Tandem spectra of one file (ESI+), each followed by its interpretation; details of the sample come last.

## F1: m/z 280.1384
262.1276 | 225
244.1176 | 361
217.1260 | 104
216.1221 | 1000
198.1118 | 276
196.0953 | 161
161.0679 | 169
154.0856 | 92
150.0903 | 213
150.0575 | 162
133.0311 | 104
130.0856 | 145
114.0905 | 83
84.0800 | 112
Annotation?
Level 3: related to the [M+H]+ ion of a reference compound, CC(C)(C)C(N)C(=O)OCC(=O)C(O)C(O)C(O)CO, with -CH2 (-14.0157 Da). Ion C11H22NO7+, neutral C11H21NO7. The scaffold is a hypothesis. RT 21 s.
Peaks:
- m/z 84.0800 C5H10N+ (loss of C6H12O7)
- m/z 114.0905 C6H12NO+ (loss of C5H10O6)
- m/z 130.0856 C6H12NO2+ (loss of C5H10O5)
- m/z 150.0903 C9H12NO+ (loss of C2H10O6)
- m/z 154.0856 C8H12NO2+ (loss of C3H10O5)
- m/z 196.0953 C10H14NO3+ (loss of CH8O4)
- m/z 198.1118 C10H16NO3+ (loss of CH6O4)
- m/z 216.1221 C10H18NO4+ (loss of CH2O2 + H2O)
- m/z 244.1176 C11H18NO5+ (loss of 2 H2O)
- m/z 262.1276 C11H20NO6+ (loss of H2O)

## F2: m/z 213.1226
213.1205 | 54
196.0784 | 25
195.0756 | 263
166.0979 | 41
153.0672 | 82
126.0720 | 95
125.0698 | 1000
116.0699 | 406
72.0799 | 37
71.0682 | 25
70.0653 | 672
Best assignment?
C10H17N2O3+; most likely C10H16N2O3 as [M+H]+. No structure assigned. Class: Carboxylic acids and derivatives. RT 23 s.
Chance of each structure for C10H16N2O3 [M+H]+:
- Pro-Pro, O=C(O)C1CCCN1C(=O)C1CCCN1 (0.22)
- something else (0.78)
Peaks:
- m/z 70.0653 C4H8N+ (loss of C6H9NO3)
- m/z 116.0699 C5H10NO2+ (loss of C5H7NO)
- m/z 125.0698 C6H9N2O+ (loss of C4H8O2)
- m/z 213.1205 C10H17N2O3+ precursor

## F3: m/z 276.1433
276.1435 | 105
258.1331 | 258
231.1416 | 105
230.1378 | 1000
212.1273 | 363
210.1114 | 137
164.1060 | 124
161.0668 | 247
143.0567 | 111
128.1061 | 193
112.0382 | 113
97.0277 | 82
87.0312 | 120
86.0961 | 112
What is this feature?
Ion formula C12H22NO6+; adduct and structure open. RT 24 s.
Peaks:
- m/z 86.0961 C5H12N+ (loss of C7H10O6)
- m/z 97.0277 C5H5O2+ (loss of C7H17NO4)
- m/z 112.0382 C5H6NO2+ (loss of C7H16O4)
- m/z 128.1061 C7H14NO+ (loss of C5H8O5)
- m/z 164.1060 C10H14NO+ (loss of C2H8O5)
- m/z 210.1114 C11H16NO3+ (loss of CH6O3)
- m/z 212.1273 C11H18NO3+ (loss of CH2O2 + H2O)
- m/z 230.1378 C11H20NO4+ (loss of CH2O2)
- m/z 258.1331 C12H20NO5+ (loss of H2O)
- m/z 276.1435 C12H22NO6+ precursor

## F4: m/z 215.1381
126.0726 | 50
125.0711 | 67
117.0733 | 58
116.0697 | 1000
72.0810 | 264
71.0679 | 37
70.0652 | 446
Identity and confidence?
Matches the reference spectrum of Valylproline. Formula C10H18N2O3, ion [M+H]+, structure CC(C)C(N)C(=O)N1CCCC1C(=O)O. Stereochemistry is not determined. (Carboxylic acids and derivatives). RT 25 s.
Peaks:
- m/z 70.0652 C4H8N+ pyrrolinium (proline/pyrrolidine immonium)
- m/z 72.0810 C4H10N+ valine immonium
- m/z 116.0697 C5H10NO2+ (piece *N1CCCC1C(=O)O)
- m/z 125.0711 C6H9N2O+ (loss of C4H10O2)

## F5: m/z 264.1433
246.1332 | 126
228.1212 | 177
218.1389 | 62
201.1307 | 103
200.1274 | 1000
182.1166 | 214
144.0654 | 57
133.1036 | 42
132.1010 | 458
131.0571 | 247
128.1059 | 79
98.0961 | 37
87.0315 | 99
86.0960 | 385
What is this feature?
Level 3: related to the [M+H]+ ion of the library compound, CC(C)(C)C(N)C(=O)OCC(=O)C(O)C(O)C(O)CO, with -CH2O (-30.0106 Da). Ion C11H22NO6+, neutral C11H21NO6. The link is tentative. RT 25 s.
Peaks:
- m/z 86.0960 C5H12N+ (loss of C6H10O6)
- m/z 98.0961 C6H12N+ (loss of C5H10O6)
- m/z 128.1059 C7H14NO+ (loss of C4H8O5)
- m/z 132.1010 C6H14NO2+ (loss of C5H8O4)
- m/z 182.1166 C10H16NO2+ (loss of CH6O4)
- m/z 200.1274 C10H18NO3+ (loss of CH2O2 + H2O)
- m/z 228.1212 C11H18NO4+ (loss of 2 H2O)
- m/z 246.1332 C11H20NO5+ (loss of H2O)

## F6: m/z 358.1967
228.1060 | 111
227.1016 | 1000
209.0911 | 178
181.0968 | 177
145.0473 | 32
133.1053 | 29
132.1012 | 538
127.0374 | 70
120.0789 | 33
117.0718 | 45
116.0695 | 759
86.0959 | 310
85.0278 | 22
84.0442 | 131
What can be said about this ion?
C16H28N3O6+; most likely C16H27N3O6 as [M+H]+. No structure assigned. Class: Carboxylic acids and derivatives. RT 26 s.
Peaks:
- m/z 84.0442 C4H6NO+
- m/z 86.0959 C5H12N+
- m/z 116.0695 C5H10NO2+
- m/z 127.0374 C6H7O3+
- m/z 132.1012 C6H14NO2+
- m/z 181.0968 C9H13N2O2+ (loss of C7H15NO4)
- m/z 209.0911 C10H13N2O3+ (loss of C6H15NO3)
- m/z 227.1016 C10H15N2O4+ (loss of C6H13NO2)

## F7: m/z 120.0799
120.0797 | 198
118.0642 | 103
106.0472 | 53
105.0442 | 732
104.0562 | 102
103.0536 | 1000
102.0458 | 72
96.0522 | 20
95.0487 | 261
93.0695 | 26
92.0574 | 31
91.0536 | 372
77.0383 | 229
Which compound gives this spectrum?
Ion formula C8H10N+; adduct and structure open. RT 27 s.
Peaks:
- m/z 77.0383 C6H5+ (loss of C2H5N)
- m/z 91.0536 C7H7+ (loss of CH3N)
- m/z 103.0536 C8H7+ (loss of NH3)
- m/z 120.0797 C8H10N+ precursor

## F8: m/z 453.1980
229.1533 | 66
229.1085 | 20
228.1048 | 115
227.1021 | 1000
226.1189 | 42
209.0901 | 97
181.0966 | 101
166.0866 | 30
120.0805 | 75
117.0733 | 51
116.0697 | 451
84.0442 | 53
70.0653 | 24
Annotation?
Ion formula C20H29N4O8+; adduct and structure open. RT 33 s.
Peaks:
- m/z 84.0442 C4H6NO+
- m/z 116.0697 C5H10NO2+
- m/z 120.0805 C8H10N+
- m/z 181.0966 C9H13N2O2+
- m/z 209.0901 C10H13N2O3+
- m/z 227.1021 C10H15N2O4+
- m/z 229.1533 C11H21N2O3+

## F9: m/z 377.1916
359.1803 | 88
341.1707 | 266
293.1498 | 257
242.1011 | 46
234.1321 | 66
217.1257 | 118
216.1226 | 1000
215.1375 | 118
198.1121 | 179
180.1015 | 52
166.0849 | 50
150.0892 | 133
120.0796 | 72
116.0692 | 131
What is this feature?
C16H29N2O8+; most likely C16H28N2O8 as [M+H]+. No structure assigned. RT 34 s.
Chance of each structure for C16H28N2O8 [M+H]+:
- CC(C)C(NCC(=O)C(O)C(O)C(O)CO)C(=O)N1CCCC1C(=O)O (in silico) (0.14)
- something else (0.86)
Peaks:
- m/z 116.0692 C5H10NO2+
- m/z 120.0796 C8H10N+
- m/z 166.0849 C9H12NO2+
- m/z 180.1015 C10H14NO2+ (loss of C6H15NO6)
- m/z 198.1121 C10H16NO3+ (loss of C6H13NO5)
- m/z 215.1375 C10H19N2O3+ (loss of C6H10O5)
- m/z 216.1226 C10H18NO4+ (loss of C6H11NO4)
- m/z 234.1321 C10H20NO5+ (loss of C6H9NO3)
- m/z 242.1011 C11H16NO5+ (loss of C5H13NO3)
- m/z 359.1803 C16H27N2O7+ (loss of H2O)

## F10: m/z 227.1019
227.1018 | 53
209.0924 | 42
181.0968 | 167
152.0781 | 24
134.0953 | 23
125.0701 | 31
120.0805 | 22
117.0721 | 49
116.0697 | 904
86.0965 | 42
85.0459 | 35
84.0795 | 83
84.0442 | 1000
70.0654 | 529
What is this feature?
Level 2: PyroGlu-Pro | C10H14N2O4 | [M+H]+ | O=C1CCC(C(=O)N2CCCC2C(=O)O)N1 Regioisomers cannot be ruled out by MS2. (Organic acids and derivatives > Carboxylic acids and derivatives). RT 35 s.
Peaks:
- m/z 70.0654 C4H8N+ pyrrolinium (proline/pyrrolidine immonium)
- m/z 84.0442 C4H6NO+ (piece *C1CCC(=O)N1)
- m/z 84.0795 C5H10N+ (loss of C5H5NO4)
- m/z 86.0965 C5H12N+ (loss of C5H3NO4)
- m/z 116.0697 C5H10NO2+ (loss of C5H5NO2)
- m/z 120.0805 C8H10N+ (loss of C2H5NO4)
- m/z 181.0968 C9H13N2O2+ (loss of CH2O2)
- m/z 227.1018 C10H15N2O4+ precursor

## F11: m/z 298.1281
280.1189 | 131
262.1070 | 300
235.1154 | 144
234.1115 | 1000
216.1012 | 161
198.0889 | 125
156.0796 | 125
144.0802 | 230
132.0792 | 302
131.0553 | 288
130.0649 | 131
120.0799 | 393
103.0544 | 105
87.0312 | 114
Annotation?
C14H20NO6+; most likely C14H19NO6 as [M+H]+. No structure assigned. RT 37 s.
Chance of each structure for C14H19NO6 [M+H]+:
- O=C(O)C(Cc1ccccc1)NCC1(O)OCC(O)C1O (0.28)
- O=CC(NC(Cc1ccccc1)C(=O)O)C(O)C(O)CO (in silico) (0.05)
- O=C(O)C(Cc1ccccc1)N=CC(O)C(O)C(O)CO (in silico) (0.03)
- something else (0.64)
Peaks:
- m/z 103.0544 C8H7+ (loss of C6H13NO6)
- m/z 120.0799 C8H10N+ (loss of C6H10O6)
- m/z 130.0649 C9H8N+ (loss of C5H12O6)
- m/z 132.0792 C9H10N+ (loss of C5H10O6)
- m/z 144.0802 C10H10N+ (loss of C4H10O6)
- m/z 156.0796 C11H10N+ (loss of C3H10O6)
- m/z 216.1012 C13H14NO2+ (loss of CH6O4)
- m/z 234.1115 C13H16NO3+ (loss of CH2O2 + H2O)
- m/z 262.1070 C14H16NO4+ (loss of 2 H2O)

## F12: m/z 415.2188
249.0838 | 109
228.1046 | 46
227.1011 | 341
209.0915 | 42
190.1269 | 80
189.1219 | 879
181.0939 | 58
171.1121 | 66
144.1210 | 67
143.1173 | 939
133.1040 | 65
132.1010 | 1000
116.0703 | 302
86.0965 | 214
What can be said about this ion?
C18H31N4O7+; most likely C18H30N4O7 as [M+H]+. No structure assigned. Class: Polypeptides. RT 37 s.
Peaks:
- m/z 86.0965 C5H12N+
- m/z 116.0703 C5H10NO2+
- m/z 132.1010 C6H14NO2+
- m/z 143.1173 C7H15N2O+
- m/z 171.1121 C8H15N2O2+
- m/z 189.1219 C8H17N2O3+
- m/z 209.0915 C10H13N2O3+
- m/z 227.1011 C10H15N2O4+ (loss of C8H16N2O3)

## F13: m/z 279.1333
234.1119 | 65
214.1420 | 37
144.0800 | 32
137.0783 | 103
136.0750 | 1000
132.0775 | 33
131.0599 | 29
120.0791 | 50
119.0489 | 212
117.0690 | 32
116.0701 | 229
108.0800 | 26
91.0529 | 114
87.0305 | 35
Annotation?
Ion formula C14H19N2O4+; adduct and structure open. Possibly formed in the source. RT 37 s.
Peaks:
- m/z 91.0529 C7H7+ (loss of C7H12N2O4)
- m/z 116.0701 C5H10NO2+ (loss of C9H9NO2)
- m/z 119.0489 C8H7O+ (loss of C6H12N2O3)
- m/z 136.0750 C8H10NO+ (loss of C6H9NO3)
- m/z 234.1119 C13H16NO3+ (loss of CH3NO)

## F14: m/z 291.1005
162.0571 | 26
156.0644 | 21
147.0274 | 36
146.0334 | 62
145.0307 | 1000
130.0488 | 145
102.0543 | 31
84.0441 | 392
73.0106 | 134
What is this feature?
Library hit: Glutamyl-S-allylcysteine; C11H18N2O5S; [M+H]+; C=CCSCC(NC(=O)CCC(N)C(=O)O)C(=O)O. Belongs to Organic acids and derivatives > Carboxylic acids and derivatives. RT 40 s.
Peaks:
- m/z 73.0106 C3H5S+
- m/z 84.0441 C4H6NO+
- m/z 130.0488 C5H8NO3+ (piece *C(=O)CCC(N)C(=O)O)
- m/z 145.0307 C6H9O2S+ (piece *C(CSCC=C)C(=O)O)
- m/z 156.0644 C7H10NO3+ (loss of C4H9NO2S)
- m/z 162.0571 C6H12NO2S+ (piece *NC(CSCC=C)C(=O)O)

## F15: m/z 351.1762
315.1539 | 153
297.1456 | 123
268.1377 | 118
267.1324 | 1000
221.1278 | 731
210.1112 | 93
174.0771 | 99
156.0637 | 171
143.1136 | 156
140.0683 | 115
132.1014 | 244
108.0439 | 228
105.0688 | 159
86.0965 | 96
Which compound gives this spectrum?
C14H27N2O8+; most likely C14H26N2O8 as [M+H]+. No structure assigned. Class: Carboxylic acids and derivatives. RT 40 s.
Peaks:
- m/z 86.0965 C5H12N+
- m/z 105.0688 C8H9+
- m/z 108.0439 C6H6NO+
- m/z 132.1014 C6H14NO2+
- m/z 210.1112 C11H16NO3+ (loss of C3H11NO5)
- m/z 221.1278 C12H17N2O2+ (loss of C2H10O6)
- m/z 267.1324 C13H19N2O4+ (loss of CH8O4)
- m/z 315.1539 C14H23N2O6+ (loss of 2 H2O)

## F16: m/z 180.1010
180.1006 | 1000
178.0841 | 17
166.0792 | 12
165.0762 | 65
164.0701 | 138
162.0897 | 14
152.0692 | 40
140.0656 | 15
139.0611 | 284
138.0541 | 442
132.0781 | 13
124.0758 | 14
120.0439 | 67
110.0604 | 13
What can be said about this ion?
C10H14NO2+; most likely C10H13NO2 as [M+H]+. No structure assigned. RT 44 s.
Peaks:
- m/z 120.0439 C7H6NO+ (loss of C3H8O)
- m/z 138.0541 C7H8NO2+ (loss of C3H6)
- m/z 139.0611 C7H9NO2+•
- m/z 152.0692 C8H10NO2+ (loss of C2H4)
- m/z 164.0701 C9H10NO2+ (loss of CH4)
- m/z 180.1006 C10H14NO2+ precursor

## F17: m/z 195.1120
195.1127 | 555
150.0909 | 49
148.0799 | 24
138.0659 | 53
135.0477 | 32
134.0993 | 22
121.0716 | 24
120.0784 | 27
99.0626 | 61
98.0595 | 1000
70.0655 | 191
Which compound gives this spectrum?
Ion formula C10H15N2O2+; adduct and structure open. RT 46 s.
Peaks:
- m/z 70.0655 C4H8N+ (loss of C6H7NO2)
- m/z 98.0595 C5H8NO+ (loss of C5H7NO)
- m/z 150.0909 C9H12NO+ (loss of CH3NO)
- m/z 195.1127 C10H15N2O2+ precursor

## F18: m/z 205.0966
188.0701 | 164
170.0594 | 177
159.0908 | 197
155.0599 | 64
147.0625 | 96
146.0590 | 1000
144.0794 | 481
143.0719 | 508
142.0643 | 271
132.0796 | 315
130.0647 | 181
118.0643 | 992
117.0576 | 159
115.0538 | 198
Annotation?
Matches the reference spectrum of Tryptophan. Formula C11H12N2O2, ion [M+H]+, structure NC(Cc1c[nH]c2ccccc12)C(=O)O. A positional isomer or stereoisomer could give the same spectrum. RT 48 s.
Peaks:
- m/z 115.0538 C9H7+ (loss of C2H6N2O2)
- m/z 117.0576 C8H7N+•
- m/z 118.0643 C8H8N+ (piece *c1c[nH]c2ccccc12)
- m/z 130.0647 C9H8N+ indolylmethyl (quinolinium)
- m/z 132.0796 C9H10N+ (piece *Cc1c[nH]c2ccccc12)
- m/z 142.0643 C10H8N+ (loss of CH5NO2)
- m/z 143.0719 C10H9N+•
- m/z 144.0794 C10H10N+ (loss of CH3NO2)
- m/z 146.0590 C9H8NO+ (loss of C2H5NO)
- m/z 159.0908 C10H11N2+ tryptophan immonium
- m/z 170.0594 C11H8NO+ (loss of H2O + NH3)
- m/z 188.0701 C11H10NO2+ (loss of NH3)

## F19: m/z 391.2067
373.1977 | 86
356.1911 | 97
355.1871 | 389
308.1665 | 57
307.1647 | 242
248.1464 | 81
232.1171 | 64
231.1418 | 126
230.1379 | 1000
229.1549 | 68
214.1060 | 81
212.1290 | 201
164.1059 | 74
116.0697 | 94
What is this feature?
C17H31N2O8+; most likely C17H30N2O8 as [M+H]+. No structure assigned. Class: Carboxylic acids and derivatives. RT 48 s.
Chance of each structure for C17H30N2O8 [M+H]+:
- CC(C)CC(NCC(=O)C(O)C(O)C(O)CO)C(=O)N1CCCC1C(=O)O (in silico) (0.17)
- CCC(C)C(NCC(=O)C(O)C(O)C(O)CO)C(=O)N1CCCC1C(=O)O (in silico) (0.03)
- something else (0.80)
Peaks:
- m/z 116.0697 C5H10NO2+
- m/z 164.1059 C10H14NO+
- m/z 212.1290 C14H16N2+•
- m/z 214.1060 C10H16NO4+ (loss of C7H15NO4)
- m/z 230.1379 C11H20NO4+ (loss of C6H11NO4)
- m/z 232.1171 C10H18NO5+ (loss of C7H13NO3)
- m/z 307.1647 C16H23N2O4+ (loss of CH8O4)

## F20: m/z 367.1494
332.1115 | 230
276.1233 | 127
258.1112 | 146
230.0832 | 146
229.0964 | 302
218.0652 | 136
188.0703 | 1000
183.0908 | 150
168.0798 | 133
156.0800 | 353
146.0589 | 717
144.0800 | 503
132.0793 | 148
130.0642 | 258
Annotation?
1-beta-D-Glucopyranosyl-L-tryptophan, C17H22N2O7, [M+H]+, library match (level 2). SMILES NC(Cc1cn(C2OC(CO)C(O)C(O)C2O)c2ccccc12)C(=O)O. RT 53 s.
Peaks:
- m/z 130.0642 C9H8N+ indolylmethyl (quinolinium)
- m/z 132.0793 C9H10N+
- m/z 144.0800 C10H10N+
- m/z 146.0589 C9H8NO+
- m/z 156.0800 C11H10N+
- m/z 168.0798 C12H10N+ (loss of C5H13NO7)
- m/z 183.0908 C12H11N2+ (loss of C5H12O7)
- m/z 188.0703 C11H10NO2+ (loss of C6H13NO5)
- m/z 218.0652 C8H12NO6+ (loss of C9H11NO)
- m/z 229.0964 C13H13N2O2+ (loss of C4H10O5)
- m/z 230.0832 C16H10N2+•
- m/z 258.1112 C15H16NO3+ (loss of C2H7NO4)
- m/z 332.1115 C17H18NO6+ (loss of H2O + NH3)

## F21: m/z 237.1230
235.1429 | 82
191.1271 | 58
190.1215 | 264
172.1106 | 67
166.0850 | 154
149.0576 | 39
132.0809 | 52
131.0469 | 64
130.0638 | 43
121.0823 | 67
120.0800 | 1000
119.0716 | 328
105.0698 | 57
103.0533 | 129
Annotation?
C12H17N2O3+; most likely C12H16N2O3 as [M+H]+. No structure assigned. RT 58 s.
Peaks:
- m/z 103.0533 C8H7+ (loss of C4H10N2O3)
- m/z 105.0698 C8H9+ (loss of C4H8N2O3)
- m/z 119.0716 C8H9N+•
- m/z 120.0800 C8H10N+ (loss of C4H7NO3)
- m/z 130.0638 C9H8N+ (loss of C3H9NO3)
- m/z 132.0809 C9H10N+ (loss of C3H7NO3)
- m/z 166.0850 C9H12NO2+ (loss of C3H5NO)

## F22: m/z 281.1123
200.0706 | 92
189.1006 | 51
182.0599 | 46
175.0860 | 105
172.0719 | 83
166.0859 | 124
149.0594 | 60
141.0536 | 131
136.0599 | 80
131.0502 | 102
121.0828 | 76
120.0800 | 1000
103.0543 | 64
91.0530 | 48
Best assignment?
[M+H]+ of C13H16N2O5. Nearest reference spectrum Asp-Phe, NC(CC(=O)O)C(=O)NC(Cc1ccccc1)C(=O)O; the fit is partial, so an isomer is as likely. RT 61 s.
Peaks:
- m/z 91.0530 C7H7+ (loss of C6H10N2O5)
- m/z 103.0543 C8H7+ (loss of C5H10N2O5)
- m/z 120.0800 C8H10N+ (loss of C5H7NO5)
- m/z 149.0594 C9H9O2+ (loss of C4H8N2O3)
- m/z 166.0859 C9H12NO2+ (loss of C4H5NO3)
- m/z 175.0860 C10H11N2O+ (loss of C3H6O4)
- m/z 182.0599 C12H8NO+ (loss of CH9NO4)
- m/z 189.1006 C11H13N2O+ (loss of C2H4O4)

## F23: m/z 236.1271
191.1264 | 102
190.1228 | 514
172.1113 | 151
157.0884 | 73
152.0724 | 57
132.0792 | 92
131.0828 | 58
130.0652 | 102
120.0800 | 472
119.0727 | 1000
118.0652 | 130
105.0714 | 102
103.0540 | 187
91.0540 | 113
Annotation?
C13H18NO3+; most likely C13H17NO3 as [M+H]+. No structure assigned. Class: Carboxylic acids and derivatives. RT 66 s.
Chance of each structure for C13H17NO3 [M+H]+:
- CC(=O)C(C)NC(Cc1ccccc1)C(=O)O (in silico) (0.19)
- something else (0.81)
Peaks:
- m/z 91.0540 C7H7+ (loss of C6H11NO3)
- m/z 103.0540 C8H7+ (loss of C5H11NO3)
- m/z 118.0652 C8H8N+ (loss of C5H10O3)
- m/z 119.0727 C8H9N+•
- m/z 120.0800 C8H10N+ (loss of C5H8O3)
- m/z 130.0652 C9H8N+ (loss of C4H10O3)
- m/z 132.0792 C9H10N+ (loss of C4H8O3)
- m/z 172.1113 C12H14N+ (loss of CH2O2 + H2O)

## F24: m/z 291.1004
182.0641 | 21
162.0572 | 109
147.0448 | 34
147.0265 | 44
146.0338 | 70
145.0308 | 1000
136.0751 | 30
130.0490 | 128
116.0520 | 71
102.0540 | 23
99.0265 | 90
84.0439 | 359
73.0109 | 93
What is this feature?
C11H19N2O5S+; most likely C11H18N2O5S as [M+H]+. No structure assigned. Class: Carboxylic acids and derivatives. RT 71 s.
Chance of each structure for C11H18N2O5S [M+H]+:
- CC=CSCC(NC(=O)CCC(N)C(=O)O)C(=O)O (0.60)
- something else (0.40)
Peaks:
- m/z 73.0109 C3H5S+
- m/z 84.0439 C4H6NO+
- m/z 99.0265 C5H7S+ (loss of C6H12N2O5)
- m/z 116.0520 C5H10NS+ (loss of C6H9NO5)
- m/z 130.0490 C5H8NO3+ (loss of C6H11NO2S)
- m/z 145.0308 C6H9O2S+ (loss of C5H10N2O3)
- m/z 147.0265 C9H7S+ (loss of C2H12N2O5)
- m/z 162.0572 C6H12NO2S+ (loss of C5H7NO3)

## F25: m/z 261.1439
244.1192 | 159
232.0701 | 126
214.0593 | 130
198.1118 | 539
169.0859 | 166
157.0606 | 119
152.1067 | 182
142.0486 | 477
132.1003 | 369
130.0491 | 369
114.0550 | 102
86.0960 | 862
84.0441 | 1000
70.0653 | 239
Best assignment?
Formula C11H20N2O5, ion [M+H]+. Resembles gamma-Glutamylleucine (CC(C)CC(NC(=O)CCC(N)C(=O)O)C(=O)O) but not peak for peak; possibly an isomer. Belongs to Organic acids and derivatives / Carboxylic acids and derivatives. RT 71 s.
Peaks:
- m/z 84.0441 C4H6NO+ (loss of C7H15NO4)
- m/z 86.0960 C5H12N+ (loss of C6H9NO5)
- m/z 114.0550 C5H8NO2+ (loss of C6H13NO3)
- m/z 130.0491 C5H8NO3+ (loss of C6H13NO2)
- m/z 132.1003 C6H14NO2+ (loss of C5H7NO3)
- m/z 142.0486 C6H8NO3+ (loss of C5H13NO2)
- m/z 152.1067 C9H14NO+ (loss of C2H7NO4)
- m/z 198.1118 C10H16NO3+ (loss of CH5NO2)

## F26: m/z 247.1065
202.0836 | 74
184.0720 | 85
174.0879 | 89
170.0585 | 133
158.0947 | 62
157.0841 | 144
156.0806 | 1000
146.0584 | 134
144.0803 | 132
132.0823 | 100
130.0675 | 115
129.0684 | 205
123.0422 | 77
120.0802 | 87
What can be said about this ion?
C13H15N2O3+; most likely C13H14N2O3 as [M+H]+. No structure assigned. RT 80 s.
Chance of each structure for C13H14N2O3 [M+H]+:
- O=C(O)C1Cc2c([nH]c3ccccc23)C(CO)N1 (0.38)
- 3-(2-acetyl-1H-indol-3-yl)-2-aminopropanoic acid, CC(=O)c1[nH]c2ccccc2c1CC(N)C(=O)O (0.04)
- 3-(3-acetylindol-3-yl)-2-aminopropanoic acid, CC(=O)C1(CC(N)C(=O)O)C=Nc2ccccc21 (0.03)
- something else (0.55)
Peaks:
- m/z 120.0802 C8H10N+ (loss of C5H5NO3)
- m/z 129.0684 C10H9+ (loss of C3H6N2O3)
- m/z 144.0803 C10H10N+ (loss of C3H5NO3)
- m/z 146.0584 C9H8NO+ (loss of C4H7NO2)
- m/z 156.0806 C11H10N+ (loss of C2H5NO3)
- m/z 158.0947 C11H12N+ (loss of C2H3NO3)
- m/z 170.0585 C11H8NO+ (loss of C2H7NO2)

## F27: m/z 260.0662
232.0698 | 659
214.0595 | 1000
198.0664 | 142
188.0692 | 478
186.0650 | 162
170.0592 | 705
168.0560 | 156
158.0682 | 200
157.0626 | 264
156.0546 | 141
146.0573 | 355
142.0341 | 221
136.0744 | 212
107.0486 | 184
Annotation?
Tentative composition C12H10N3O4+. RT 85 s.
Peaks:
- m/z 107.0486 C7H7O+ (loss of C5H3N3O3)
- m/z 156.0546 C9H6N3+ (loss of C3H4O4)
- m/z 157.0626 C9H7N3+•
- m/z 170.0592 C11H8NO+ (loss of CH2N2O3)
- m/z 186.0650 C10H8N3O+ (loss of C2H2O3)
- m/z 188.0692 C11H10NO2+ (loss of CN2O2)
- m/z 214.0595 C11H8N3O2+ (loss of CH2O2)
- m/z 232.0698 C11H10N3O3+ (loss of CO)

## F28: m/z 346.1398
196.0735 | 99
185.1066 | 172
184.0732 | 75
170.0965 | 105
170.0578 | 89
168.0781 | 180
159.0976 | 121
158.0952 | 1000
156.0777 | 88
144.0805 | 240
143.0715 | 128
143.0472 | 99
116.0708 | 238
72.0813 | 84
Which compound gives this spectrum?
C17H20N3O5+; most likely C17H19N3O5 as [M+H]+. No structure assigned. Class: Carboxylic acids and derivatives. RT 86 s.
Chance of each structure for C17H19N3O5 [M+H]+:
- CC1NC(C(=O)NC(CC(=O)O)C(=O)O)Cc2c1[nH]c1ccccc21 (in silico) (0.22)
- something else (0.78)
Peaks:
- m/z 72.0813 C4H10N+
- m/z 116.0708 C5H10NO2+
- m/z 143.0715 C10H9N+•
- m/z 144.0805 C10H10N+
- m/z 158.0952 C11H12N+ (loss of C6H8N2O5)
- m/z 168.0781 C9H12O3+•
- m/z 170.0965 C12H12N+ (loss of C5H8N2O5)
- m/z 185.1066 C12H13N2+ (loss of C5H7NO5)

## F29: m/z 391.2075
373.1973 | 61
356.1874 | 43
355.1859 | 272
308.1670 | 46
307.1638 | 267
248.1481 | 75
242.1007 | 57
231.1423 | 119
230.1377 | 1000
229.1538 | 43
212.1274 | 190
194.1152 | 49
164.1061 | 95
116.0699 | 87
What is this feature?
C17H31N2O8+; most likely C17H30N2O8 as [M+H]+. No structure assigned. Class: Carboxylic acids and derivatives. RT 89 s.
Chance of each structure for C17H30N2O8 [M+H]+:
- CC(C)CC(NCC(=O)C(O)C(O)C(O)CO)C(=O)N1CCCC1C(=O)O (in silico) (0.17)
- CCC(C)C(NCC(=O)C(O)C(O)C(O)CO)C(=O)N1CCCC1C(=O)O (in silico) (0.03)
- something else (0.80)
Peaks:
- m/z 116.0699 C5H10NO2+
- m/z 164.1061 C10H14NO+
- m/z 212.1274 C11H18NO3+ (loss of C6H13NO5)
- m/z 229.1538 C11H21N2O3+ (loss of C6H10O5)
- m/z 230.1377 C11H20NO4+ (loss of C6H11NO4)
- m/z 242.1007 C11H16NO5+ (loss of C6H15NO3)
- m/z 248.1481 C11H22NO5+ (loss of C6H9NO3)
- m/z 307.1638 C16H23N2O4+ (loss of CH8O4)
- m/z 355.1859 C17H27N2O6+ (loss of 2 H2O)

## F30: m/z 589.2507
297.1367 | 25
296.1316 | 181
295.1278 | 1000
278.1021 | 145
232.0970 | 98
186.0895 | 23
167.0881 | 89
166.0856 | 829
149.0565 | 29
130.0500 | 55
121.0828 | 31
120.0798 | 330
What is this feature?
Ion formula C28H37N4O10+; adduct and structure open. Class: Carboxylic acids and derivatives. RT 93 s.
Peaks:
- m/z 120.0798 C8H10N+
- m/z 130.0500 C5H8NO3+
- m/z 166.0856 C9H12NO2+
- m/z 278.1021 C14H16NO5+
- m/z 295.1278 C14H19N2O5+

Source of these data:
Source given for the study: food fermentation metagenome
MS platform: maXis
Preparation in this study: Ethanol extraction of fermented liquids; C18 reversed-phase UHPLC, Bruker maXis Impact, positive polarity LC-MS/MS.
Setting: food
Food ontology: plant
Extract: ethanol
Material: Teriyaki_sauce
Method: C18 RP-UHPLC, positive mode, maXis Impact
Dataset: GFOP - Food - Plate3 fermentedLQ
